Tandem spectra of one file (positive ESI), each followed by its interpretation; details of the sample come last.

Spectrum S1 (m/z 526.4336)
- {89.0598, 100}
- {133.0863, 58}
- {327.2014, 29} [C14H31O8+]
- {177.1126, 13}
- {328.2047, 6}
- {90.0632, 5}
- {87.0442, 4} [C4H7O2+]
- {239.1492, 3}
- {134.0897, 3}
- {57.0704, 2}
-> C27H60NO8+; most likely C27H56O8 as [M+NH4]+. No structure assigned. Confidence 0.97. RT = 6.2 min.
Structure candidates for C27H56O8 [M+NH4]+, most likely first: CCCCCCCCCCCCCOCCOCCOCCOCCOCCOCCOCCO (19%); CCCCCCCCCCCC(C)OCCOCCOCCOCCOCCOCCOCCO (in silico) (10%); not listed (71%)

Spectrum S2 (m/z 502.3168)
- {133.1016, 100} [C10H13+]
- {149.0964, 28} [C10H13O+]
- {171.1018, 17} [C9H15O3+]
- {134.1049, 13}
- {189.1127, 10} [C9H17O4+]
- {153.0914, 10} [C9H13O2+]
- {111.0806, 8}
- {85.0649, 6} [C5H9O+]
- {91.0543, 6} [C7H7+]
- {57.0704, 6}
- {127.0757, 5}
- {69.0703, 4}
- {150.0997, 4}
- {93.0700, 4}
- {69.0339, 4}
- {81.0702, 4}
- {109.0652, 3} [C7H9O+]
- {125.0966, 3}
- {129.0916, 3}
- {71.0495, 3}
- {91.8898, 3}
- {83.0493, 3}
- {147.0810, 3} [C10H11O+]
- {95.0858, 3}
- {55.0548, 3}
- {85.0286, 3}
- {172.1054, 2}
- {337.2001, 2}
-> C29H40O6, [M+NH4]+: CCCc1ccc(C2OC(C(O)CO)C3OC(c4ccc(CCC)cc4)OC(CCC)C3O2)cc1 or an isomer (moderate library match). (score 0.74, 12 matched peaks). RT = 6.3 min

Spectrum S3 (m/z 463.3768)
- {165.0913, 100} [C10H13O2+]
- {166.0945, 14}
- {149.0966, 11} [C10H13O+]
- {205.1232, 9} [C13H17O2+]
- {323.1962, 5}
- {177.0913, 5} [C11H13O2+]
- {81.0702, 5} [C6H9+]
- {299.0626, 5}
- {95.0858, 5} [C7H11+]
- {109.1017, 5} [C8H13+]
- {97.1012, 4} [C7H13+]
- {223.0638, 4}
- {293.2868, 4}
- {149.1329, 3}
- {123.1172, 3}
- {427.3596, 3}
- {80.9482, 3}
- {461.4182, 3}
- {83.0860, 3}
- {298.7597, 3}
- {203.1077, 3}
- {69.0703, 2}
- {379.4090, 2}
- {137.0971, 2}
- {225.0449, 2}
- {179.1073, 2}
- {460.2491, 2}
- {175.9702, 2}
- {71.9701, 2}
- {67.0549, 2}
-> C29H51O4+; most likely C29H50O4 as [M+H]+. No structure assigned. Confidence 0.92. RT = 6.4 min.
Structure candidates for C29H50O4 [M+H]+, most likely first: Cc1c(C)c2c(c(C)c1O)CCC(C)(CCCC(C)CCCC(C)(O)CCCC(C)(C)O)O2 (18%); Cc1c(C)c2c(c(C)c1O)CCC(C)(CCCC(C)CC(O)CC(C)CCCC(C)(C)O)O2 (5%); CC1=C(C)C(=O)C(CCC(C)(O)CCCC(C)CCCC(C)CCCC(C)CO)=C(C)C1=O (5%); not listed (72%)

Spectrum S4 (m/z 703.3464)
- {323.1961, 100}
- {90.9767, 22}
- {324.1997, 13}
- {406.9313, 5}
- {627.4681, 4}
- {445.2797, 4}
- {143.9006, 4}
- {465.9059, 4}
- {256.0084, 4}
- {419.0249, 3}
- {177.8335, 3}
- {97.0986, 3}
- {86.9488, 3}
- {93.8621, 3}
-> No annotation. RT = 6.4 min

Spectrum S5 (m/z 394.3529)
- {89.0598, 100}
- {195.1233, 92} [C8H19O5+]
- {133.0863, 35}
- {86.0966, 18}
- {71.0858, 14} [C5H11+]
- {57.0704, 14} [C4H9+]
- {196.1263, 13}
- {177.1124, 11}
- {132.1023, 10}
- {149.0236, 10}
- {185.8599, 8}
- {97.0652, 8} [C6H9O+]
- {85.0650, 7} [C5H9O+]
- {215.1674, 7}
- {150.0269, 7}
- {184.0473, 6}
- {184.8897, 6}
- {81.0700, 6} [C6H9+]
- {340.0939, 6}
- {148.0461, 6}
- {163.0407, 6}
- {63.9358, 5}
- {108.9450, 5}
- {67.0546, 5} [C5H7+]
-> C21H48NO5+; most likely C21H44O5 as [M+NH4]+. No structure assigned. Confidence 0.93. RT = 6.4 min.
Structure candidates for C21H44O5 [M+NH4]+, most likely first: 2-[2-[2-(2-tridecoxyethoxy)ethoxy]ethoxy]ethanol, CCCCCCCCCCCCCOCCOCCOCCOCCO (13%); 2-[2-[2-(2-tridecan-7-yloxyethoxy)ethoxy]ethoxy]ethanol, CCCCCCC(CCCCCC)OCCOCCOCCOCCO (6%); CCCCCCCCCCCC(C)OCCOCCOCCOCCO (in silico) (4%); not listed (77%)

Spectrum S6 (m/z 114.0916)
- {114.0917, 100} [C6H12NO+ precursor]
- {72.0811, 55} [C4H10N+ (loss of C2H2O)]
- {70.0655, 33} [C4H8N+ (loss of C2H4O)]
- {96.0809, 22} [C6H10N+ (loss of H2O)]
- {71.0294, 16}
- {73.0764, 9}
- {83.0606, 9}
- {98.0966, 8}
- {55.0548, 8} [C4H7+ (loss of C2H5NO)]
- {58.0657, 7} [C3H8N+ (loss of C3H4O)]
- {74.0967, 7}
- {56.0500, 7} [C3H6N+ (loss of C3H6O)]
- {69.0702, 6} [C5H9+ (loss of CH3NO)]
- {79.0545, 5} [C6H7+ (loss of H2O + NH3)]
- {86.0841, 5}
- {97.0651, 5} [C6H9O+ (loss of NH3)]
- {68.0499, 4} [C4H6N+ (loss of C2H6O)]
- {90.0010, 4}
- {80.0346, 4}
- {99.0061, 3}
- {86.0601, 3} [C4H8NO+ (loss of C2H4)]
- {91.8886, 3}
- {100.0060, 3}
- {86.0965, 3} [C5H12N+ (loss of CO)]
- {74.0604, 2} [C3H8NO+ (loss of C3H4)]
- {57.0340, 2} [C3H5O+ (loss of C3H7N)]
- {73.0652, 2} [C4H9O+ (loss of C2H3N)]
- {69.0449, 2}
- {90.0037, 2}
- {97.0844, 2}
- {102.0550, 2}
- {72.9374, 2}
- {71.0495, 1}
- {72.0281, 1}
- {71.0688, 1}
- {59.0370, 1}
-> Ion formula C6H12NO+; adduct and structure open. Confidence 1.00. RT = 6.5 min

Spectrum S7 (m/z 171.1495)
- {100.1122, 100} [C6H14N+ (loss of C3H5NO)]
- {171.1496, 47} [C9H19N2O+ precursor]
- {89.0711, 42} [C3H9N2O+ (loss of C6H10)]
- {72.0447, 19} [C3H6NO+ (loss of C6H13N)]
- {111.0807, 12} [C7H11O+ (loss of C2H8N2)]
- {83.0857, 12} [C6H11+ (loss of C3H8N2O)]
- {128.1437, 12} [C8H18N+ (loss of HNCO)]
- {86.0965, 9} [C5H12N+ (loss of C4H7NO)]
- {101.1157, 9}
- {109.1016, 8} [C8H13+ (loss of CH6N2O)]
- {72.0811, 8} [C4H10N+ (loss of C5H9NO)]
- {95.0856, 7} [C7H11+ (loss of C2H8N2O)]
- {91.8893, 6}
- {130.0618, 6}
- {55.0548, 5} [C4H7+]
- {60.0450, 5} [C2H6NO+]
- {98.0601, 4} [C5H8NO+ (loss of C4H11N)]
- {67.0546, 4}
- {125.0965, 4}
- {97.0651, 4}
- {111.0921, 4}
- {85.0650, 3}
- {63.9628, 3}
- {57.0139, 3}
- {104.0865, 3}
- {67.9966, 3}
- {58.0732, 2}
-> C9H19N2O+; most likely C9H18N2O as [M+H]+. No structure assigned. Confidence 0.92. RT = 6.5 min.
Structure candidates for C9H18N2O [M+H]+, most likely first: 3-amino-N-cyclohexylpropanamide, NCCC(=O)NC1CCCCC1 (4%); 1-Cyclohexyl-3-ethylurea, CCNC(=O)NC1CCCCC1 (4%); 2-amino-N-cyclohexylpropanamide, CC(N)C(=O)NC1CCCCC1 (3%); not listed (89%)

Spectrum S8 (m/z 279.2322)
- {81.0701, 100} [C6H9+]
- {95.0857, 94} [C7H11+]
- {121.1015, 73} [C9H13+]
- {67.0546, 61} [C5H7+]
- {279.2321, 55} [C18H31O2+ precursor]
- {243.2110, 52} [C18H27+ (loss of 2 H2O)]
- {109.1015, 51} [C8H13+]
- {107.0857, 51} [C8H11+]
- {93.0700, 51} [C7H9+]
- {149.0964, 43} [C10H13O+]
- {261.2217, 43} [C18H29O+ (loss of H2O)]
- {135.1172, 38} [C10H15+]
- {131.0860, 32} [C10H11+]
- {163.1119, 28} [C11H15O+]
- {69.0702, 27} [C5H9+]
- {123.1171, 27} [C9H15+]
- {219.2109, 27} [C16H27+ (loss of C2H4O2)]
- {83.0858, 22} [C6H11+]
- {181.1227, 22} [C11H17O2+ (loss of C7H14)]
- {119.0859, 20} [C9H11+]
- {79.0545, 20} [C6H7+]
- {97.1014, 20} [C7H13+]
- {135.0809, 20} [C9H11O+]
- {145.1016, 19} [C11H13+]
- {149.0237, 19}
- {133.1015, 18} [C10H13+]
- {167.1070, 17} [C10H15O2+]
- {137.1330, 17} [C10H17+]
- {173.1331, 15}
- {147.1171, 15} [C11H15+]
- {159.1168, 14}
- {177.1642, 14} [C13H21+]
- {177.1277, 14} [C12H17O+]
- {161.1326, 13} [C12H17+]
- {149.1331, 12} [C11H17+]
- {57.0704, 11} [C4H9+]
-> Ion formula C18H31O2+; adduct and structure open. Confidence 1.00. RT = 6.5 min

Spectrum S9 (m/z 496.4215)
- {89.0598, 100}
- {133.0864, 54}
- {283.1752, 52} [C12H27O7+]
- {177.1129, 15}
- {284.1798, 8}
- {239.1500, 6} [C10H23O6+]
- {90.0633, 4}
- {57.0705, 4}
- {87.0444, 3}
- {91.8878, 3}
- {209.1897, 3}
- {402.0671, 2}
- {107.0707, 2}
- {130.0902, 2}
-> C26H58NO7+; most likely C26H54O7 as [M+NH4]+. No structure assigned. Confidence 0.91. RT = 6.6 min.
Structure candidates for C26H54O7 [M+NH4]+, most likely first: 3,6,9,12,15,18-Hexaoxadotriacontan-1-ol, CCCCCCCCCCCCCCOCCOCCOCCOCCOCCOCCO (30%); CCCCCCCCCCCCC(C)OCCOCCOCCOCCOCCOCCO (in silico) (7%); not listed (63%)

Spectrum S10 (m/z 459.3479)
- {165.0913, 100} [C10H13O2+]
- {119.0858, 16} [C9H11+]
- {205.1227, 15} [C13H17O2+]
- {81.0701, 13} [C6H9+]
- {149.0965, 10} [C10H13O+]
- {166.0949, 10}
- {441.3368, 9} [C29H45O3+ (loss of H2O)]
- {69.0703, 9} [C5H9+]
- {95.0857, 9} [C7H11+]
- {109.1014, 8} [C8H13+]
- {177.0914, 8} [C11H13O2+]
- {163.1120, 7} [C11H15O+]
- {184.8896, 7}
- {199.1124, 6} [C14H15O+]
- {203.1073, 6} [C13H15O2+]
- {107.0858, 6} [C8H11+]
- {191.1068, 6} [C12H15O2+]
- {97.1013, 5} [C7H13+]
- {90.9767, 5}
- {135.0809, 5} [C9H11O+]
- {121.1016, 5} [C9H13+]
- {162.0220, 5}
- {83.0858, 4} [C6H11+]
- {55.0548, 4} [C4H7+]
- {123.1171, 4}
- {57.0704, 3}
- {97.0649, 3}
- {423.3241, 3}
- {135.1173, 3}
- {314.3315, 3}
- {189.0914, 3}
- {187.1486, 3}
- {359.9525, 3}
- {346.7885, 3}
- {95.1310, 3}
- {437.0807, 3}
-> Ion formula C29H47O4+; adduct and structure open. Confidence 1.00. RT = 6.6 min

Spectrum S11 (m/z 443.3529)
- {149.0964, 100} [C10H13O+]
- {165.0913, 22} [C10H13O2+]
- {150.0996, 12}
- {81.0701, 5} [C6H9+]
- {109.1014, 4} [C8H13+]
- {121.1016, 3}
- {123.1170, 3}
- {95.0857, 3}
- {189.1280, 3}
- {375.2129, 3}
- {107.0857, 3}
- {137.1327, 2}
- {97.1013, 2}
-> Ion formula C29H47O3+; adduct and structure open. Likely class: Prenol lipids. Confidence 0.99. RT = 6.7 min

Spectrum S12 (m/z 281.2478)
- {69.0703, 100} [C5H9+]
- {97.1014, 90} [C7H13+]
- {83.0857, 83} [C6H11+]
- {245.2266, 52} [C18H29+ (loss of 2 H2O)]
- {81.0701, 50} [C6H9+]
- {95.0856, 48} [C7H11+]
- {109.1014, 39} [C8H13+]
- {111.1171, 37} [C8H15+]
- {263.2375, 36} [C18H31O+ (loss of H2O)]
- {55.0548, 35} [C4H7+]
- {133.1016, 34} [C10H13+]
- {57.0704, 33} [C4H9+]
- {147.1173, 28} [C11H15+]
- {119.0859, 27} [C9H11+]
- {67.0547, 27} [C5H7+]
- {123.1171, 25} [C9H15+]
- {121.1015, 24} [C9H13+]
- {149.1328, 22} [C11H17+]
- {71.0859, 22} [C5H11+]
- {161.1326, 20}
- {135.1171, 19} [C10H15+]
- {93.0700, 17} [C7H9+]
- {107.0856, 17} [C8H11+]
- {175.1485, 15}
- {163.1483, 13} [C12H19+]
- {189.1645, 13}
- {225.1027, 12}
- {105.0700, 12} [C8H9+]
- {179.1437, 12} [C12H19O+]
- {165.1276, 11} [C11H17O+]
- {125.1329, 11} [C9H17+]
- {151.1122, 10} [C10H15O+]
- {91.0544, 10} [C7H7+]
- {97.0650, 9} [C6H9O+]
- {264.2411, 9}
- {137.0965, 8} [C9H13O+]
-> Ion formula C18H33O2+; adduct and structure open. Confidence 1.00. RT = 6.7 min

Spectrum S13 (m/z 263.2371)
- {263.2372, 100} [C18H31O+ precursor]
- {95.0857, 77} [C7H11+]
- {81.0701, 70} [C6H9+]
- {245.2266, 52} [C18H29+ (loss of H2O)]
- {109.1014, 52} [C8H13+]
- {67.0546, 35} [C5H7+]
- {123.1172, 27} [C9H15+]
- {121.1015, 20} [C9H13+]
- {133.1015, 18} [C10H13+]
- {107.0858, 18} [C8H11+]
- {135.1171, 18} [C10H15+]
- {93.0701, 17} [C7H9+]
- {161.1329, 16} [C12H17+]
- {175.1486, 16} [C13H19+ (loss of C5H12O)]
- {246.2303, 15}
- {69.0703, 15} [C5H9+]
- {147.1172, 15} [C11H15+]
- {83.0857, 14} [C6H11+]
- {149.1327, 14} [C11H17+]
- {79.0545, 13} [C6H7+]
- {137.1329, 11} [C10H17+]
- {91.8901, 11}
- {163.1484, 10} [C12H19+]
- {119.0858, 10} [C9H11+]
- {128.9539, 10}
- {179.1801, 9} [C13H23+ (loss of C5H8O)]
- {165.1639, 9} [C12H21+ (loss of C6H10O)]
- {97.1012, 8} [C7H13+]
- {55.0548, 8} [C4H7+]
- {57.0703, 8} [C4H9+]
- {71.0859, 7} [C5H11+]
- {177.1640, 7} [C13H21+ (loss of C5H10O)]
- {109.0650, 7} [C7H9O+]
- {173.2151, 6}
- {101.0600, 6}
- {216.1375, 6}
-> Ion formula C18H31O+; adduct and structure open. Likely class: Fatty Acyls. Confidence 1.00. RT = 6.7 min

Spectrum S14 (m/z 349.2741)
- {349.2742, 100} [C22H37O3+ precursor]
- {179.1434, 48} [C12H19O+]
- {123.0807, 24} [C8H11O+]
- {293.2114, 16} [C18H29O3+ (loss of C4H8)]
- {180.1468, 7}
- {95.0857, 7} [C7H11+]
- {89.0599, 6}
- {151.0968, 5}
- {81.0700, 5} [C6H9+]
- {109.0650, 5} [C7H9O+]
- {294.2145, 4}
- {107.0857, 4} [C8H11+]
- {121.1015, 4} [C9H13+]
- {331.2631, 3} [C22H35O2+ (loss of H2O)]
- {71.0859, 3} [C5H11+]
- {69.0703, 3} [C5H9+]
- {135.1172, 3} [C10H15+]
- {275.2012, 3} [C18H27O2+ (loss of C4H10O)]
- {109.1014, 3} [C8H13+]
- {93.0702, 3} [C7H9+]
- {137.0964, 2} [C9H13O+]
- {97.0650, 2} [C6H9O+]
- {83.0857, 2} [C6H11+]
- {133.1015, 2} [C10H13+]
- {123.1171, 2} [C9H15+]
- {147.1171, 2} [C11H15+]
- {119.0860, 2}
- {111.0808, 2}
- {67.0547, 2}
- {124.0841, 2}
- {55.0548, 2}
- {99.0805, 2}
- {145.1015, 2}
- {57.0704, 1}
- {332.2682, 1}
- {71.0496, 1}
-> Ion formula C22H37O3+; adduct and structure open. Confidence 0.99. RT = 6.7 min

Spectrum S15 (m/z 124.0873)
- {124.0873, 100} [C6H10N3+ precursor]
- {83.0606, 10} [C4H7N2+ (loss of C2H3N)]
- {84.0446, 8}
- {107.0606, 3} [C6H7N2+ (loss of NH3)]
- {81.0449, 3} [C4H5N2+ (loss of C2H5N)]
- {82.0528, 2}
- {97.0761, 1} [C5H9N2+ (loss of HCN)]
- {54.0344, 1} [C3H4N+ (loss of C3H6N2)]
- {68.0499, 1} [C4H6N+ (loss of C2H4N2)]
- {56.0500, 1} [C3H6N+ (loss of C3H4N2)]
-> Ion formula C6H10N3+; adduct and structure open. Confidence 0.96. RT = 6.7 min

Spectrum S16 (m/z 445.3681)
- {165.0913, 100} [C10H13O2+]
- {69.0703, 21} [C5H9+]
- {205.1228, 16} [C13H17O2+]
- {83.0857, 16} [C6H11+]
- {166.0946, 11}
- {149.0961, 10} [C10H13O+]
- {427.3580, 10} [C29H47O2+ (loss of H2O)]
- {177.0915, 9} [C11H13O2+]
- {191.1070, 8} [C12H15O2+]
- {163.1120, 8} [C11H15O+]
- {81.0700, 7} [C6H9+]
- {57.0704, 7} [C4H9+]
- {203.1073, 6} [C13H15O2+]
- {97.1013, 6} [C7H13+]
- {95.0856, 5} [C7H11+]
- {55.0548, 4} [C4H7+]
- {111.1171, 4}
- {109.1014, 4}
- {90.9767, 4}
- {184.8891, 4}
- {189.1276, 4}
- {71.0859, 4}
- {231.1387, 3}
- {201.1279, 3}
- {203.1434, 3}
- {175.1123, 3}
- {139.0761, 3}
- {219.1385, 3}
- {428.3613, 2}
- {151.0754, 2}
- {137.1331, 2}
- {85.1014, 2}
-> C29H49O3+; most likely C29H48O3 as [M+H]+. No structure assigned. Confidence 0.84. RT = 6.8 min.
Structure candidates for C29H48O3 [M+H]+, most likely first: Cc1c(C)c2c(c(C)c1O)CC(=O)C(C)(CCCC(C)CCCC(C)CCCC(C)C)O2 (17%); Cc1c(C)c2c(c(C)c1O)CCC(C)(CCCC(C)CCCC(C)CCCC1(C)CO1)O2 (in silico) (6%); not listed (77%)

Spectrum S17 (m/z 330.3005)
- {299.2584, 100} [C18H35O3+ (loss of CH5N)]
- {141.1278, 48} [C9H17O+]
- {81.0700, 42} [C6H9+]
- {83.0857, 39} [C6H11+]
- {71.0859, 34} [C5H11+]
- {97.1013, 33} [C7H13+]
- {123.1170, 29} [C9H15+]
- {95.0856, 27} [C7H11+]
- {69.0702, 27} [C5H9+]
- {109.1013, 26} [C8H13+]
- {245.2267, 24} [C18H29+ (loss of CH11NO3)]
- {57.0704, 23} [C4H9+]
- {111.1173, 21} [C8H15+]
- {300.2626, 20}
- {281.2477, 17} [C18H33O2+ (loss of CH7NO)]
- {263.2378, 17} [C18H31O+ (loss of CH9NO2)]
- {313.2749, 15} [C19H37O3+ (loss of NH3)]
- {67.0547, 15} [C5H7+]
- {107.0859, 14} [C8H11+]
- {147.1173, 12} [C11H15+]
- {253.2538, 12} [C17H33O+ (loss of C2H7NO2)]
- {264.2409, 12}
- {123.0810, 11} [C8H11O+]
- {121.1015, 10} [C9H13+]
- {55.0549, 10} [C4H7+]
- {133.1018, 10} [C10H13+]
- {149.1330, 9} [C11H17+]
- {179.1438, 8} [C12H19O+]
- {93.0701, 8} [C7H9+]
- {167.1435, 8} [C11H19O+]
- {175.1487, 7} [C13H19+]
- {119.0861, 7} [C9H11+]
- {165.1277, 7} [C11H17O+]
- {193.1592, 7}
- {137.0967, 7} [C9H13O+]
- {235.2426, 7} [C17H31+ (loss of C2H9NO3)]
-> Ion formula C19H40NO3+; adduct and structure open. Confidence 1.00. RT = 6.8 min

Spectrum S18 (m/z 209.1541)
- {81.0701, 100} [C6H9+]
- {95.0856, 97} [C7H11+]
- {90.9768, 58}
- {59.0371, 58}
- {209.1539, 46} [C13H21O2+ precursor]
- {67.0546, 45} [C5H7+]
- {173.1329, 41} [C13H17+ (loss of 2 H2O)]
- {114.0916, 40}
- {107.0857, 37} [C8H11+]
- {149.0965, 33} [C10H13O+ (loss of C3H8O)]
- {93.0701, 28} [C7H9+]
- {109.1015, 25} [C8H13+]
- {139.1234, 23}
- {97.0650, 23} [C6H9O+]
- {191.1434, 22} [C13H19O+ (loss of H2O)]
- {168.0772, 21}
- {72.0448, 20}
- {131.0860, 20} [C10H11+ (loss of C3H10O2)]
- {83.0858, 19} [C6H11+]
- {147.1172, 18} [C11H15+ (loss of C2H6O2)]
- {149.1329, 18} [C11H17+ (loss of C2H4O2)]
- {111.0807, 18} [C7H11O+ (loss of C6H10O)]
- {87.0442, 18} [C4H7O2+]
- {69.0703, 17} [C5H9+]
- {98.0728, 15}
- {79.0545, 15} [C6H7+]
- {98.0602, 15}
- {126.0915, 14}
- {94.0780, 14}
- {91.0543, 14} [C7H7+]
- {163.1483, 14} [C12H19+ (loss of CH2O2)]
- {82.9452, 13}
- {113.0837, 13}
- {72.0810, 13}
- {175.1483, 12}
- {163.1121, 12} [C11H15O+ (loss of C2H6O)]
-> Ion formula C13H21O2+; adduct and structure open. Confidence 1.00. RT = 6.9 min

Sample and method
Source: Homo sapiens
MS platform: Q Exactive
Preparation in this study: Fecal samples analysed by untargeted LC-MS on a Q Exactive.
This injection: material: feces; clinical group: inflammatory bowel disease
Study: IBD Stool Samples Metabolomics
